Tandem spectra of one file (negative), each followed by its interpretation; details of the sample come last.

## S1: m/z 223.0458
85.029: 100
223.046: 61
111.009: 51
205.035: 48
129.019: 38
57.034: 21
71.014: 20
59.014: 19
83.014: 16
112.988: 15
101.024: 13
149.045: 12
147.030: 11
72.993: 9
Assigned ions: 205.035 C7H9O7-, 129.019 C5H5O4-, 111.009 C5H3O3-, 85.029 C4H5O2-. C7H11O8-; most likely C7H12O8 as [M-H]-. No structure assigned. Class: Organooxygen compounds. CE 27.5.
Possible structures for C7H12O8 [M-H]- (probability): 2,3,5-trihydroxy-4-methoxyhexanedioic acid, COC(C(O)C(=O)O)C(O)C(O)C(=O)O, p=0.40 | 2,3,5,6-tetrahydroxyheptanedioic acid, O=C(O)C(O)C(O)CC(O)C(O)C(=O)O, p=0.05 | 2,3,4,5-tetrahydroxy-3-methylhexanedioic acid, CC(O)(C(O)C(=O)O)C(O)C(O)C(=O)O, p=0.04 | 2,3,4,5-tetrahydroxy-2-methylhexanedioic acid, CC(O)(C(=O)O)C(O)C(O)C(O)C(=O)O, p=0.03 | something else, p=0.48

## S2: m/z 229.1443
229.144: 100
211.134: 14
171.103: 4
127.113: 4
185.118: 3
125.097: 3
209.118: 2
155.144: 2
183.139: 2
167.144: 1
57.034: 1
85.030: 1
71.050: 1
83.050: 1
Composition C12H21O4-; not identified further. CE 27.5.

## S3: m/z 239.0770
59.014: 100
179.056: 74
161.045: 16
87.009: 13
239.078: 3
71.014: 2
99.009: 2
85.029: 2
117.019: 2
Fragments: 179.056 C6H11O6-, 161.045 C6H9O5-, 59.014 C2H3O2-. Composition C8H15O8-; not identified further. CE 27.5.

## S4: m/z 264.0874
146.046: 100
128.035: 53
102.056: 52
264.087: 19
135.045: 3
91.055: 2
Composition C13H14NO5-; not identified further. Class: Carboxylic acids and derivatives. CE 27.5.

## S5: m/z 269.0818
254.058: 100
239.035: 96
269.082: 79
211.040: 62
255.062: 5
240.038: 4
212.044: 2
Composition C16H13O4-; not identified further. CE 27.5.

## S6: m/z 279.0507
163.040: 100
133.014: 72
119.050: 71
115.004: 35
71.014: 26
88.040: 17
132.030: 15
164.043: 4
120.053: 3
Assigned ions: 163.040 C9H7O3-, 133.014 C4H5O5-, 119.050 C8H7O-, 115.004 C4H3O4-. Composition C13H11O7-; not identified further. CE 27.5.

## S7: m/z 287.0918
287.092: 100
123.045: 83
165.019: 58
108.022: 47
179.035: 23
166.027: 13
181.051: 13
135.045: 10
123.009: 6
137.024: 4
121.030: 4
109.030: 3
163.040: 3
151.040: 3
Peaks explained: 181.051 C9H9O4-, 179.035 C9H7O4-, 165.019 C8H5O4-, 123.045 C7H7O2-. Composition C16H15O5-; not identified further. Class: Linear 1,3-diarylpropanoids. CE 27.5.

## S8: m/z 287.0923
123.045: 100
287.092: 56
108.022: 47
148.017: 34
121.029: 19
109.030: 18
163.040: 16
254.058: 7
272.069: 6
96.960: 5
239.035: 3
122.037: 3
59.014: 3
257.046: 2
Main product ions: 123.045 C7H7O2-, 121.029 C7H5O2-. Composition C16H15O5-; not identified further. Class: Stilbenes. CE 27.5.

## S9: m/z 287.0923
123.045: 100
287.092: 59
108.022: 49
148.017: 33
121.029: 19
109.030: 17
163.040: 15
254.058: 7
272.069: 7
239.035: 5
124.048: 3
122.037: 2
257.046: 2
Composition C16H15O5-; not identified further. Class: Stilbenes. CE 27.5.

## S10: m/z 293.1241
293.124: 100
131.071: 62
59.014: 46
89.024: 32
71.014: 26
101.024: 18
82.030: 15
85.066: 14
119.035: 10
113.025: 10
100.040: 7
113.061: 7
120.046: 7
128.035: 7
C12H21O8-; most likely C12H22O8 as [M-H]-. No structure assigned. CE 27.5.

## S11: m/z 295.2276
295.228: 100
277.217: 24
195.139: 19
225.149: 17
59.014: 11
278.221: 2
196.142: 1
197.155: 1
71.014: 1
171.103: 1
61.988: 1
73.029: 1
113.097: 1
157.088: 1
Composition C18H31O3-; not identified further. Class: Fatty Acyls. CE 27.5.

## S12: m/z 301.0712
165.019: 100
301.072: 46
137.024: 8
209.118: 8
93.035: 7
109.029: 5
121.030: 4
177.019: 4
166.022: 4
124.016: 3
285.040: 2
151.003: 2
Peaks explained: 165.019 C8H5O4-, 137.024 C7H5O3-. C16H13O6-; most likely C16H14O6 as [M-H]-. No structure assigned. CE 27.5.

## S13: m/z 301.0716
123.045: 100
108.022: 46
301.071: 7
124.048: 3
C16H13O6-; most likely C16H14O6 as [M-H]-. No structure assigned. CE 27.5.

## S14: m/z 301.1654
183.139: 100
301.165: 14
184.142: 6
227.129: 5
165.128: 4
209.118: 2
C15H25O6-; most likely C15H26O6 as [M-H]-. No structure assigned. CE 27.5.

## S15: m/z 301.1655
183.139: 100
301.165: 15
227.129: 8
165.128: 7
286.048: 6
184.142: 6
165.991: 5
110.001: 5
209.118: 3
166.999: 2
C15H25O6-; most likely C15H26O6 as [M-H]-. No structure assigned. CE 27.5.

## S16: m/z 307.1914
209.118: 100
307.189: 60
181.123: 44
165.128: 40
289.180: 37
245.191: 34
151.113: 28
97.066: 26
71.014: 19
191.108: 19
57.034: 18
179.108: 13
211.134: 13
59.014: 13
Unknown. CE 27.5.

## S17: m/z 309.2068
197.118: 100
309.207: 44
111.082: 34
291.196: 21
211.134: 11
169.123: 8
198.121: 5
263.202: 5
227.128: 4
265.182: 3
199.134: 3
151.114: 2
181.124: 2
Composition C18H29O4-; not identified further. CE 27.5.

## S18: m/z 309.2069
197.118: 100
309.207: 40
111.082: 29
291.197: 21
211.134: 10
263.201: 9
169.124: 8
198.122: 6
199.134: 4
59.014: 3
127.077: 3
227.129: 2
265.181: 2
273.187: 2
Fragment formulas: 291.197 C18H27O3-, 263.201 C17H27O2-, 211.134 C12H19O3-, 197.118 C11H17O3-, 169.124 C10H17O2-, 111.082 C7H11O-. Composition C18H29O4-; not identified further. CE 27.5.

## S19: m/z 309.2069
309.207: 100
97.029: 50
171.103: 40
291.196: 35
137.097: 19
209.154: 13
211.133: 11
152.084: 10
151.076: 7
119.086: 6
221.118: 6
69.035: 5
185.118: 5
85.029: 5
Composition C18H29O4-; not identified further. CE 27.5.

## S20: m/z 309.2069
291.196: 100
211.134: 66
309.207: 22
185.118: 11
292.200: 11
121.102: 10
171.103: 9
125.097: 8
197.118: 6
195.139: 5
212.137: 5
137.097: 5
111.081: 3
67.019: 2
Fragments: 291.196 C18H27O3-, 211.134 C12H19O3-, 185.118 C10H17O3-, 171.103 C9H15O3-, 125.097 C8H13O-, 121.102 C9H13-. Composition C18H29O4-; not identified further. Class: Fatty Acyls. CE 27.5.

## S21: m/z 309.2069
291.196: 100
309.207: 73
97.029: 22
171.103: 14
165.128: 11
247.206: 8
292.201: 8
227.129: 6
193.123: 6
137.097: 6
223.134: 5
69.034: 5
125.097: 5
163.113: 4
Composition C18H29O4-; not identified further. CE 27.5.

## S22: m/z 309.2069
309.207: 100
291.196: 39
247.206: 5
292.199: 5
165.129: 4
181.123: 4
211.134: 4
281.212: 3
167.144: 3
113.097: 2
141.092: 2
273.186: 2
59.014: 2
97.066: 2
Composition C18H29O4-; not identified further. Class: Fatty Acyls. CE 27.5.

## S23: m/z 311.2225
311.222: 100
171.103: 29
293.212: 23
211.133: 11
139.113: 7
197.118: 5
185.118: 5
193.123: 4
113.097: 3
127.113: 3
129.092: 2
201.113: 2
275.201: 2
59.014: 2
Composition C18H31O4-; not identified further. Class: Fatty Acyls. CE 27.5.

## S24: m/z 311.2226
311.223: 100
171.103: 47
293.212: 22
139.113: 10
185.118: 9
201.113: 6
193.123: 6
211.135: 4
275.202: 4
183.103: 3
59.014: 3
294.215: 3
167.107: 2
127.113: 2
Assigned ions: 293.212 C18H29O3-, 185.118 C10H17O3-, 171.103 C9H15O3-, 139.113 C9H15O-. Composition C18H31O4-; not identified further. CE 27.5.

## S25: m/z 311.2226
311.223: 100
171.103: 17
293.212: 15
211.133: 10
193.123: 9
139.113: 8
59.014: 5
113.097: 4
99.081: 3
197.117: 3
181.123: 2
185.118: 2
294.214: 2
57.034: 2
Peaks explained: 293.212 C18H29O3-, 211.133 C12H19O3-, 193.123 C12H17O2-, 171.103 C9H15O3-, 139.113 C9H15O-, 59.014 C2H3O2-. Composition C18H31O4-; not identified further. Class: Fatty Acyls. CE 27.5.

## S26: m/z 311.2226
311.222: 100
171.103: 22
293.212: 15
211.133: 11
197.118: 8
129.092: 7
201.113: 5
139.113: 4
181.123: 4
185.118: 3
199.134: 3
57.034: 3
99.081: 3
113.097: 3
Assigned ions: 293.212 C18H29O3-, 211.133 C12H19O3-, 201.113 C10H17O4-, 197.118 C11H17O3-, 171.103 C9H15O3-, 129.092 C7H13O2-. Composition C18H31O4-; not identified further. CE 27.5.

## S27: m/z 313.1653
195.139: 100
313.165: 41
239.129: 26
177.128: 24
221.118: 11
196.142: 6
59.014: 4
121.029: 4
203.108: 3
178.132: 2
Composition C16H25O6-; not identified further. CE 27.5.

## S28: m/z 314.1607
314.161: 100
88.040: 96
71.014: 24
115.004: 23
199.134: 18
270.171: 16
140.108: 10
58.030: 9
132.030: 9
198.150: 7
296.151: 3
Fragments: 199.134 C11H19O3-, 115.004 C4H3O4-, 88.040 C3H6NO2-, 71.014 C3H3O2-. C15H24NO6-; most likely C15H25NO6 as [M-H]-. No structure assigned. CE 27.5.

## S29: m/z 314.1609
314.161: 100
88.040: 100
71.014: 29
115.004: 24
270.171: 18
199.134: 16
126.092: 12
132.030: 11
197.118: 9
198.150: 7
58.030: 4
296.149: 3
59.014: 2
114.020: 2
Fragments: 270.171 C14H24NO4-, 199.134 C11H19O3-, 126.092 C7H12NO-, 115.004 C4H3O4-, 88.040 C3H6NO2-, 71.014 C3H3O2-. C15H24NO6-; most likely C15H25NO6 as [M-H]-. No structure assigned. Class: Carboxylic acids and derivatives. CE 27.5.

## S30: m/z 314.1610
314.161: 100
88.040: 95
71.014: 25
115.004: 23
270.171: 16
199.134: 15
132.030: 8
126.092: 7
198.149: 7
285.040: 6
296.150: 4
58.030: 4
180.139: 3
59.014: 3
C15H24NO6-; most likely C15H25NO6 as [M-H]-. No structure assigned. Class: Carboxylic acids and derivatives. CE 27.5.

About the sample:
Study organism: Erythrina variegata
Mass spectrometer: Q Exactive
Study: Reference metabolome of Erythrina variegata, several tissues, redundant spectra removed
